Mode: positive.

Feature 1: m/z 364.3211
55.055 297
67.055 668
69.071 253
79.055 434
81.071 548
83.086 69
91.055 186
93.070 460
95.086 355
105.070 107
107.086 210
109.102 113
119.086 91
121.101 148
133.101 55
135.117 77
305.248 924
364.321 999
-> Ion C23H42NO2+, likely [M]+ of C23H42NO2; structure open. Confidence 0.94. Energy setting: 27.5.
Assigned peaks: 364.321 precursor; 305.248 C20H33O2+ loss of C3H9N; 135.117 C10H15+; 133.101 C10H13+; 121.101 C9H13+; 119.086 C9H11+; 109.102 C8H13+; 107.086 C8H11+; 105.070 C8H9+; 95.086 C7H11+; 93.070 C7H9+; 91.055 C7H7+; 83.086 C6H11+; 81.071 C6H9+; 79.055 C6H7+; 69.071 C5H9+; 67.055 C5H7+; 55.055 C4H7+

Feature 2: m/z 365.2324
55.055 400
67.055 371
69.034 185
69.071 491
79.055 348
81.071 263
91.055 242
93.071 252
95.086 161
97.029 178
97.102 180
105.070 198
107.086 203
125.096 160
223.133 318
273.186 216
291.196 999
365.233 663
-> Composition C21H33O5+; not identified further. Confidence 0.99. Energy setting: 27.5.
Assigned peaks: 365.233 precursor; 291.196 C18H27O3+ loss of C3H6O2; 273.186 C18H25O2+ loss of C3H8O3; 223.133 C13H19O3+ loss of C8H14O2; 125.096 C8H13O+; 107.086 C8H11+; 105.070 C8H9+; 97.102 C7H13+; 97.029 C5H5O2+; 95.086 C7H11+; 93.071 C7H9+; 91.055 C7H7+; 81.071 C6H9+; 79.055 C6H7+; 69.071 C5H9+; 69.034 C4H5O+; 67.055 C5H7+; 55.055 C4H7+

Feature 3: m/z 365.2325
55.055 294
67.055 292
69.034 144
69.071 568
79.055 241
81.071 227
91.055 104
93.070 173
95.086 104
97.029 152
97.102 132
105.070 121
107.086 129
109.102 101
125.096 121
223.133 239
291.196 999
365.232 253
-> Composition C21H33O5+; not identified further. Confidence 0.99. Energy setting: 27.5.
Assigned peaks: 365.232 precursor; 291.196 C18H27O3+ loss of C3H6O2; 223.133 C13H19O3+ loss of C8H14O2; 125.096 C8H13O+; 109.102 C8H13+; 107.086 C8H11+; 105.070 C8H9+; 97.102 C7H13+; 97.029 C5H5O2+; 95.086 C7H11+; 93.070 C7H9+; 91.055 C7H7+; 81.071 C6H9+; 79.055 C6H7+; 69.071 C5H9+; 69.034 C4H5O+; 67.055 C5H7+; 55.055 C4H7+

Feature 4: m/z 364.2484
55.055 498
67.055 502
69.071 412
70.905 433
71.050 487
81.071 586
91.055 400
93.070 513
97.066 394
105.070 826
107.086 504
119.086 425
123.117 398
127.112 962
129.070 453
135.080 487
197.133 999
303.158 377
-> Ion C21H34NO4+, likely [M+NH4]+ of C21H30O4; structure open. Confidence 0.90. Energy setting: 27.5.
Assigned peaks: 197.133 C15H17+ loss of C6H17NO4; 135.080 C9H11O+; 129.070 C10H9+; 127.112 C8H15O+; 123.117 C9H15+; 119.086 C9H11+; 107.086 C8H11+; 105.070 C8H9+; 97.066 C6H9O+; 93.070 C7H9+; 91.055 C7H7+; 81.071 C6H9+; 71.050 C4H7O+; 69.071 C5H9+; 67.055 C5H7+; 55.055 C4H7+

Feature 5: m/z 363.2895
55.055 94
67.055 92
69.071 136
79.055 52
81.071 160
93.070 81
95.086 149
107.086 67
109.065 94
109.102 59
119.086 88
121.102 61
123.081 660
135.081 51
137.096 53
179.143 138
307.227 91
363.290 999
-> Ion C23H39O3+, likely [M+H]+ of C23H38O3; structure open. Confidence 0.73. Energy setting: 27.5.
Chance of each structure for C23H38O3 [M+H]+: methyl 11-(3,4-dimethyl-5-pentylfuran-2-yl)undec-10-enoate, CCCCCc1oc(C=CCCCCCCCCC(=O)OC)c(C)c1C 0.29; none of these 0.71
Assigned peaks: 363.290 precursor; 307.227 C19H31O3+ loss of C4H8; 179.143 C12H19O+ loss of C11H20O2; 137.096 C9H13O+; 135.081 C9H11O+; 123.081 C8H11O+; 121.102 C9H13+; 119.086 C9H11+; 109.102 C8H13+; 109.065 C7H9O+; 107.086 C8H11+; 95.086 C7H11+; 93.070 C7H9+; 81.071 C6H9+; 79.055 C6H7+; 69.071 C5H9+; 67.055 C5H7+; 55.055 C4H7+

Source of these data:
Study organism: Helianthus annuus
Instrument: Q Exactive
Project: Reference metabolome of Helianthus annuus, several tissues, redundant spectra removed
